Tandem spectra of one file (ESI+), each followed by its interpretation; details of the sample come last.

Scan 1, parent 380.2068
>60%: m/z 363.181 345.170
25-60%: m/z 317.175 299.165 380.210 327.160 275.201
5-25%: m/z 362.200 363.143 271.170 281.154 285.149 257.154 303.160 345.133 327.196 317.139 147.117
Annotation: The ion is C20H30NO6+. (p = 1.00). tR 433 s.
Assigned peaks: m/z 380.210 C20H30NO6+ precursor; m/z 363.181 C20H27O6+ (loss of NH3); m/z 345.170 C20H25O5+ (loss of H2O + NH3); m/z 327.160 C20H23O4+ (loss of 2 H2O + NH3); m/z 317.175 C19H25O4+ (loss of CH5NO2); m/z 317.139 C18H21O5+ (loss of C2H9NO); m/z 303.160 C18H23O4+ (loss of C2H7NO2); m/z 299.165 C19H23O3+ (loss of CH7NO3); m/z 285.149 C18H21O3+ (loss of C2H9NO3); m/z 281.154 C19H21O2+ (loss of CH9NO4); m/z 275.201 C18H27O2+; m/z 271.170 C18H23O2+; m/z 257.154 C17H21O2+; m/z 147.117 C11H15+

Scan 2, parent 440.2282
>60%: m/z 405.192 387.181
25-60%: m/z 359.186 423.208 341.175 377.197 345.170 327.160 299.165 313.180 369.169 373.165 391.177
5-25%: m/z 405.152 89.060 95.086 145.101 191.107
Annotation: C22H34NO8+; most likely C22H30O8 as [M+NH4]+. No structure assigned. (p = 0.97). tR 435 s.
Assigned peaks: m/z 405.192 C22H29O7+ (loss of H2O + NH3); m/z 387.181 C22H27O6+ (loss of 2 H2O + NH3); m/z 377.197 C21H29O6+ (loss of CH5NO2); m/z 373.165 C21H25O6+ (loss of CH9NO2); m/z 369.169 C22H25O5+ (loss of H9NO3); m/z 359.186 C21H27O5+ (loss of CH7NO3); m/z 345.170 C20H25O5+ (loss of C2H9NO3); m/z 341.175 C21H25O4+ (loss of CH9NO4); m/z 327.160 C20H23O4+; m/z 313.180 C20H25O3+; m/z 299.165 C19H23O3+; m/z 191.107 C12H15O2+; m/z 145.101 C11H13+; m/z 95.086 C7H11+; m/z 89.060 C4H9O2+

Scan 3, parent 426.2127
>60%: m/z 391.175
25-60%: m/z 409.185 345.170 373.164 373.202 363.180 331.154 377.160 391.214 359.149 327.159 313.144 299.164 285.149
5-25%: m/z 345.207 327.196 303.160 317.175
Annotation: C21H32NO8+; most likely C21H28O8 as [M+NH4]+. No structure assigned. (p = 0.98). tR 435 s.
Assigned peaks: m/z 409.185 C21H29O8+ (loss of NH3); m/z 391.175 C21H27O7+ (loss of H2O + NH3); m/z 377.160 C20H25O7+ (loss of CH7NO); m/z 373.164 C21H25O6+ (loss of 2 H2O + NH3); m/z 363.180 C20H27O6+ (loss of CH5NO2); m/z 359.149 C20H23O6+ (loss of CH9NO2); m/z 345.170 C20H25O5+ (loss of CH7NO3); m/z 331.154 C19H23O5+ (loss of C2H9NO3); m/z 327.159 C20H23O4+ (loss of CH9NO4); m/z 317.175 C19H25O4+; m/z 313.144 C19H21O4+; m/z 303.160 C18H23O4+; m/z 299.164 C19H23O3+; m/z 285.149 C18H21O3+

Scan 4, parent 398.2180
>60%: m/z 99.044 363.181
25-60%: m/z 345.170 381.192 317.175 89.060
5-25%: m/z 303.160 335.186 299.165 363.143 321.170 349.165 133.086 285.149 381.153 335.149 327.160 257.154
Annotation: C20H32NO7+; most likely C20H28O7 as [M+NH4]+. No structure assigned. (p = 0.97). tR 436 s.
Assigned peaks: m/z 381.192 C20H29O7+ (loss of NH3); m/z 363.181 C20H27O6+ (loss of H2O + NH3); m/z 349.165 C19H25O6+ (loss of CH7NO); m/z 345.170 C20H25O5+ (loss of 2 H2O + NH3); m/z 335.186 C19H27O5+ (loss of CH5NO2); m/z 335.149 C18H23O6+ (loss of C2H9NO); m/z 327.160 C20H23O4+ (loss of H9NO3); m/z 321.170 C18H25O5+ (loss of C2H7NO2); m/z 317.175 C19H25O4+ (loss of CH7NO3); m/z 303.160 C18H23O4+ (loss of C2H9NO3); m/z 299.165 C19H23O3+ (loss of CH9NO4); m/z 285.149 C18H21O3+; m/z 257.154 C17H21O2+; m/z 133.086 C6H13O3+; m/z 99.044 C5H7O2+; m/z 89.060 C4H9O2+

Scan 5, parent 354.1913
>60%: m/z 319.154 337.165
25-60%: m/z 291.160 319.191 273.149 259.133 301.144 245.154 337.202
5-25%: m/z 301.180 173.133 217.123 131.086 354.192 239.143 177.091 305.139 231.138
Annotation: C18H28NO6+; most likely C18H24O6 as [M+NH4]+. No structure assigned. (p = 0.96). tR 437 s.
Assigned peaks: m/z 354.192 C18H28NO6+ precursor; m/z 337.165 C18H25O6+ (loss of NH3); m/z 319.154 C18H23O5+ (loss of H2O + NH3); m/z 305.139 C17H21O5+ (loss of CH7NO); m/z 301.144 C18H21O4+ (loss of 2 H2O + NH3); m/z 291.160 C17H23O4+ (loss of CH5NO2); m/z 273.149 C17H21O3+ (loss of CH7NO3); m/z 259.133 C16H19O3+ (loss of C2H9NO3); m/z 245.154 C16H21O2+; m/z 239.143 C17H19O+; m/z 231.138 C15H19O2+; m/z 217.123 C14H17O2+; m/z 177.091 C11H13O2+; m/z 173.133 C13H17+; m/z 131.086 C10H11+

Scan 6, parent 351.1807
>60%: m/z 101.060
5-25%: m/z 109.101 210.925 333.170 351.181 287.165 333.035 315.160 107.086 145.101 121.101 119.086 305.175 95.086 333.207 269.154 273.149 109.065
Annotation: The ion is C19H27O6+. (p = 0.93). tR 438 s.
Assigned peaks: m/z 351.181 C19H27O6+ precursor; m/z 333.170 C19H25O5+ (loss of H2O); m/z 315.160 C19H23O4+ (loss of 2 H2O); m/z 305.175 C18H25O4+ (loss of CH2O2); m/z 287.165 C18H23O3+ (loss of CH2O2 + H2O); m/z 273.149 C17H21O3+ (loss of C2H6O3); m/z 269.154 C18H21O2+ (loss of CH6O4); m/z 145.101 C11H13+; m/z 121.101 C9H13+; m/z 119.086 C9H11+; m/z 109.101 C8H13+; m/z 109.065 C7H9O+; m/z 107.086 C8H11+; m/z 101.060 C5H9O2+; m/z 95.086 C7H11+

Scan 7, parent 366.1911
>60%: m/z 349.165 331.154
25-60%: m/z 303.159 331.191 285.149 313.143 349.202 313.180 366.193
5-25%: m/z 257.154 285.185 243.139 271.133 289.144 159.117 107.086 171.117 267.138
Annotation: C19H28NO6+; most likely C19H24O6 as [M+NH4]+. No structure assigned. (p = 0.97). tR 438 s.
Assigned peaks: m/z 366.193 C19H28NO6+ precursor; m/z 349.165 C19H25O6+ (loss of NH3); m/z 331.154 C19H23O5+ (loss of H2O + NH3); m/z 313.143 C19H21O4+ (loss of 2 H2O + NH3); m/z 303.159 C18H23O4+ (loss of CH5NO2); m/z 289.144 C17H21O4+ (loss of C2H7NO2); m/z 285.149 C18H21O3+ (loss of CH7NO3); m/z 271.133 C17H19O3+ (loss of C2H9NO3); m/z 267.138 C18H19O2+ (loss of CH9NO4); m/z 257.154 C17H21O2+; m/z 171.117 C13H15+; m/z 159.117 C12H15+; m/z 107.086 C8H11+

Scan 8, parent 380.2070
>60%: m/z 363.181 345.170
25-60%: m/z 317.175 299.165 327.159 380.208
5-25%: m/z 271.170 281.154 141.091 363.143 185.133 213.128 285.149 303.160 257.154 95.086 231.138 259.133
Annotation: C20H30NO6+; most likely C20H26O6 as [M+NH4]+. No structure assigned. (p = 0.97). tR 439 s.
Assigned peaks: m/z 380.208 C20H30NO6+ precursor; m/z 363.181 C20H27O6+ (loss of NH3); m/z 345.170 C20H25O5+ (loss of H2O + NH3); m/z 327.159 C20H23O4+ (loss of 2 H2O + NH3); m/z 317.175 C19H25O4+ (loss of CH5NO2); m/z 303.160 C18H23O4+ (loss of C2H7NO2); m/z 299.165 C19H23O3+ (loss of CH7NO3); m/z 285.149 C18H21O3+ (loss of C2H9NO3); m/z 281.154 C19H21O2+ (loss of CH9NO4); m/z 271.170 C18H23O2+; m/z 259.133 C16H19O3+; m/z 257.154 C17H21O2+; m/z 231.138 C15H19O2+; m/z 213.128 C15H17O+; m/z 185.133 C14H17+; m/z 141.091 C8H13O2+; m/z 95.086 C7H11+

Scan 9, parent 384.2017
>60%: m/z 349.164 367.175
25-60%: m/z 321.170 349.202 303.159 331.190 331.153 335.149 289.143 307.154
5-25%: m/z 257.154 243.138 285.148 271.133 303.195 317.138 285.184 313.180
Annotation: C19H30NO7+; most likely C19H26O7 as [M+NH4]+. No structure assigned. (p = 0.98). tR 440 s.
Assigned peaks: m/z 367.175 C19H27O7+ (loss of NH3); m/z 349.164 C19H25O6+ (loss of H2O + NH3); m/z 335.149 C18H23O6+ (loss of CH7NO); m/z 331.153 C19H23O5+ (loss of 2 H2O + NH3); m/z 321.170 C18H25O5+ (loss of CH5NO2); m/z 317.138 C18H21O5+ (loss of CH9NO2); m/z 307.154 C17H23O5+ (loss of C2H7NO2); m/z 303.159 C18H23O4+ (loss of CH7NO3); m/z 289.143 C17H21O4+ (loss of C2H9NO3); m/z 285.148 C18H21O3+ (loss of CH9NO4); m/z 271.133 C17H19O3+; m/z 257.154 C17H21O2+; m/z 243.138 C16H19O2+

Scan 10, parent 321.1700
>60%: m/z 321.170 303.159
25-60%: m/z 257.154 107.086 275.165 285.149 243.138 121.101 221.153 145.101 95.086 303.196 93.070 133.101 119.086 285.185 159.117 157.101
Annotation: The ion is C18H25O5+. (p = 1.00). tR 440 s.
Assigned peaks: m/z 321.170 C18H25O5+ precursor; m/z 303.159 C18H23O4+ (loss of H2O); m/z 285.149 C18H21O3+ (loss of 2 H2O); m/z 275.165 C17H23O3+ (loss of CH2O2); m/z 257.154 C17H21O2+ (loss of CH2O2 + H2O); m/z 243.138 C16H19O2+ (loss of C2H6O3); m/z 221.153 C14H21O2+; m/z 159.117 C12H15+; m/z 157.101 C12H13+; m/z 145.101 C11H13+; m/z 133.101 C10H13+; m/z 121.101 C9H13+; m/z 119.086 C9H11+; m/z 107.086 C8H11+; m/z 95.086 C7H11+; m/z 93.070 C7H9+

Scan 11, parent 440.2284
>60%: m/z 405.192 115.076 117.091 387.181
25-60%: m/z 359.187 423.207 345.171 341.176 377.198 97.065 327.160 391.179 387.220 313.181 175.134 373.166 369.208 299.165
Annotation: C22H34NO8+; most likely C22H30O8 as [M+NH4]+. No structure assigned. (p = 0.99). tR 441 s.
Assigned peaks: m/z 405.192 C22H29O7+ (loss of H2O + NH3); m/z 387.181 C22H27O6+ (loss of 2 H2O + NH3); m/z 373.166 C21H25O6+ (loss of CH9NO2); m/z 327.160 C20H23O4+; m/z 299.165 C19H23O3+; m/z 175.134 C9H19O3+; m/z 117.091 C6H13O2+; m/z 115.076 C6H11O2+; m/z 97.065 C6H9O+

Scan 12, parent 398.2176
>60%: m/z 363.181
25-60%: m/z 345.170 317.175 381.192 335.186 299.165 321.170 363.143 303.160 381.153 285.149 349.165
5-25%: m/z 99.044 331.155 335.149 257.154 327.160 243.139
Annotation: C20H32NO7+; most likely C20H28O7 as [M+NH4]+. No structure assigned. (p = 0.99). tR 442 s.
Assigned peaks: m/z 381.192 C20H29O7+ (loss of NH3); m/z 363.181 C20H27O6+ (loss of H2O + NH3); m/z 349.165 C19H25O6+ (loss of CH7NO); m/z 345.170 C20H25O5+ (loss of 2 H2O + NH3); m/z 335.186 C19H27O5+ (loss of CH5NO2); m/z 335.149 C18H23O6+ (loss of C2H9NO); m/z 331.155 C19H23O5+ (loss of CH9NO2); m/z 327.160 C20H23O4+ (loss of H9NO3); m/z 321.170 C18H25O5+ (loss of C2H7NO2); m/z 317.175 C19H25O4+ (loss of CH7NO3); m/z 303.160 C18H23O4+ (loss of C2H9NO3); m/z 299.165 C19H23O3+ (loss of CH9NO4); m/z 285.149 C18H21O3+; m/z 257.154 C17H21O2+; m/z 99.044 C5H7O2+

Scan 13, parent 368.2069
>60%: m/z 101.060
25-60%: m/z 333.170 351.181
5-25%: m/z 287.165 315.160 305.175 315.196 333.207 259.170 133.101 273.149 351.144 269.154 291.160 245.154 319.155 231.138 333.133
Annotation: C19H30NO6+; most likely C19H26O6 as [M+NH4]+. No structure assigned. (p = 0.99). tR 442 s.
Assigned peaks: m/z 351.181 C19H27O6+ (loss of NH3); m/z 333.170 C19H25O5+ (loss of H2O + NH3); m/z 319.155 C18H23O5+ (loss of CH7NO); m/z 315.160 C19H23O4+ (loss of 2 H2O + NH3); m/z 305.175 C18H25O4+ (loss of CH5NO2); m/z 291.160 C17H23O4+ (loss of C2H7NO2); m/z 287.165 C18H23O3+ (loss of CH7NO3); m/z 273.149 C17H21O3+ (loss of C2H9NO3); m/z 269.154 C18H21O2+ (loss of CH9NO4); m/z 259.170 C17H23O2+; m/z 245.154 C16H21O2+; m/z 231.138 C15H19O2+; m/z 133.101 C10H13+; m/z 101.060 C5H9O2+

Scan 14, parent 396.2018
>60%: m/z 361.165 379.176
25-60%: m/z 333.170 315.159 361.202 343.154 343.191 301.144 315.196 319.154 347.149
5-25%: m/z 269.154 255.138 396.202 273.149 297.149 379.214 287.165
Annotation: C20H30NO7+; most likely C20H26O7 as [M+NH4]+. No structure assigned. (p = 0.98). tR 443 s.
Assigned peaks: m/z 396.202 C20H30NO7+ precursor; m/z 379.176 C20H27O7+ (loss of NH3); m/z 361.165 C20H25O6+ (loss of H2O + NH3); m/z 347.149 C19H23O6+ (loss of CH7NO); m/z 343.154 C20H23O5+ (loss of 2 H2O + NH3); m/z 333.170 C19H25O5+ (loss of CH5NO2); m/z 319.154 C18H23O5+ (loss of C2H7NO2); m/z 315.159 C19H23O4+ (loss of CH7NO3); m/z 301.144 C18H21O4+ (loss of C2H9NO3); m/z 297.149 C19H21O3+ (loss of CH9NO4); m/z 287.165 C18H23O3+; m/z 273.149 C17H21O3+; m/z 269.154 C18H21O2+; m/z 255.138 C17H19O2+

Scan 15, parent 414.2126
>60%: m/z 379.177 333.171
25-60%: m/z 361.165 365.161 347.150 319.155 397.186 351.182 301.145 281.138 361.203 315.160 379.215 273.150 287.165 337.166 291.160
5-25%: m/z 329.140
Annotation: C20H32NO8+; most likely C20H28O8 as [M+NH4]+. No structure assigned. (p = 0.98). tR 443 s.
Assigned peaks: m/z 397.186 C20H29O8+ (loss of NH3); m/z 379.177 C20H27O7+ (loss of H2O + NH3); m/z 361.165 C20H25O6+ (loss of 2 H2O + NH3); m/z 333.171 C19H25O5+ (loss of CH7NO3); m/z 319.155 C18H23O5+ (loss of C2H9NO3); m/z 291.160 C17H23O4+; m/z 287.165 C18H23O3+; m/z 281.138 C15H21O5+; m/z 273.150 C17H21O3+

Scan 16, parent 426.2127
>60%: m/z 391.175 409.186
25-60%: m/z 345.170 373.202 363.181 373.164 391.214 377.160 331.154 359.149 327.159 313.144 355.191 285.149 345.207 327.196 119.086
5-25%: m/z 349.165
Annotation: C21H32NO8+; most likely C21H28O8 as [M+NH4]+. No structure assigned. (p = 0.96). tR 444 s.
Assigned peaks: m/z 409.186 C21H29O8+ (loss of NH3); m/z 391.175 C21H27O7+ (loss of H2O + NH3); m/z 377.160 C20H25O7+ (loss of CH7NO); m/z 373.164 C21H25O6+ (loss of 2 H2O + NH3); m/z 363.181 C20H27O6+ (loss of CH5NO2); m/z 359.149 C20H23O6+ (loss of CH9NO2); m/z 349.165 C19H25O6+ (loss of C2H7NO2); m/z 345.170 C20H25O5+ (loss of CH7NO3); m/z 331.154 C19H23O5+ (loss of C2H9NO3); m/z 327.159 C20H23O4+ (loss of CH9NO4); m/z 313.144 C19H21O4+; m/z 285.149 C18H21O3+; m/z 119.086 C9H11+

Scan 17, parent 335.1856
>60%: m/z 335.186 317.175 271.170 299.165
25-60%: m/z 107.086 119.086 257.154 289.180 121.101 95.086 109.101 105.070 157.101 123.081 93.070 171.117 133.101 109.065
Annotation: The ion is C19H27O5+. (p = 1.00). tR 444 s.
Assigned peaks: m/z 335.186 C19H27O5+ precursor; m/z 317.175 C19H25O4+ (loss of H2O); m/z 299.165 C19H23O3+ (loss of 2 H2O); m/z 289.180 C18H25O3+ (loss of CH2O2); m/z 271.170 C18H23O2+ (loss of CH2O2 + H2O); m/z 257.154 C17H21O2+ (loss of C2H6O3); m/z 171.117 C13H15+; m/z 157.101 C12H13+; m/z 133.101 C10H13+; m/z 123.081 C8H11O+; m/z 121.101 C9H13+; m/z 119.086 C9H11+; m/z 109.101 C8H13+; m/z 109.065 C7H9O+; m/z 107.086 C8H11+; m/z 105.070 C8H9+; m/z 95.086 C7H11+; m/z 93.070 C7H9+

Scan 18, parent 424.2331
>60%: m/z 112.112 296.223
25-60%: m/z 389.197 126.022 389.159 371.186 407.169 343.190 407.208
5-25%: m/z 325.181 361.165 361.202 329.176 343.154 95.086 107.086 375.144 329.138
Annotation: The ion is C22H34NO7+. (p = 1.00). tR 444 s.
Assigned peaks: m/z 389.197 C22H29O6+ (loss of H2O + NH3); m/z 371.186 C22H27O5+ (loss of 2 H2O + NH3); m/z 361.202 C21H29O5+ (loss of CH5NO2); m/z 361.165 C20H25O6+ (loss of C2H9NO); m/z 343.190 C21H27O4+ (loss of CH7NO3); m/z 343.154 C20H23O5+ (loss of C2H11NO2); m/z 329.176 C20H25O4+ (loss of C2H9NO3); m/z 329.138 C19H21O5+ (loss of C3H13NO2); m/z 325.181 C21H25O3+ (loss of CH9NO4); m/z 296.223 C17H30NO3+; m/z 107.086 C8H11+; m/z 95.086 C7H11+

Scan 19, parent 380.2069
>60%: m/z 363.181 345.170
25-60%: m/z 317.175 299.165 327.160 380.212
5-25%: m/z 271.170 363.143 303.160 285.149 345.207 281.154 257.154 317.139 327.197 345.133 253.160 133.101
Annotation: C20H30NO6+; most likely C20H26O6 as [M+NH4]+. No structure assigned. (p = 0.99). tR 445 s.
Assigned peaks: m/z 380.212 C20H30NO6+ precursor; m/z 363.181 C20H27O6+ (loss of NH3); m/z 345.170 C20H25O5+ (loss of H2O + NH3); m/z 327.160 C20H23O4+ (loss of 2 H2O + NH3); m/z 317.175 C19H25O4+ (loss of CH5NO2); m/z 317.139 C18H21O5+ (loss of C2H9NO); m/z 303.160 C18H23O4+ (loss of C2H7NO2); m/z 299.165 C19H23O3+ (loss of CH7NO3); m/z 285.149 C18H21O3+ (loss of C2H9NO3); m/z 281.154 C19H21O2+ (loss of CH9NO4); m/z 271.170 C18H23O2+; m/z 257.154 C17H21O2+; m/z 253.160 C18H21O+; m/z 133.101 C10H13+

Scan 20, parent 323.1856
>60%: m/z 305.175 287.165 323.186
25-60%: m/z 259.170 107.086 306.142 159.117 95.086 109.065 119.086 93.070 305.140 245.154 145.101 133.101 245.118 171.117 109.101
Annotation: C18H27O5+; most likely C18H26O5 as [M+H]+. No structure assigned. (p = 0.86). tR 446 s.
Assigned peaks: m/z 323.186 C18H27O5+ precursor; m/z 305.175 C18H25O4+ (loss of H2O); m/z 287.165 C18H23O3+ (loss of 2 H2O); m/z 259.170 C17H23O2+ (loss of CH2O2 + H2O); m/z 245.154 C16H21O2+ (loss of C2H6O3); m/z 245.118 C15H17O3+ (loss of C3H10O2); m/z 171.117 C13H15+; m/z 159.117 C12H15+; m/z 145.101 C11H13+; m/z 133.101 C10H13+; m/z 119.086 C9H11+; m/z 109.101 C8H13+; m/z 109.065 C7H9O+; m/z 107.086 C8H11+; m/z 95.086 C7H11+; m/z 93.070 C7H9+

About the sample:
Source given for the study: environmental samples
Instrument: Q Exactive
Study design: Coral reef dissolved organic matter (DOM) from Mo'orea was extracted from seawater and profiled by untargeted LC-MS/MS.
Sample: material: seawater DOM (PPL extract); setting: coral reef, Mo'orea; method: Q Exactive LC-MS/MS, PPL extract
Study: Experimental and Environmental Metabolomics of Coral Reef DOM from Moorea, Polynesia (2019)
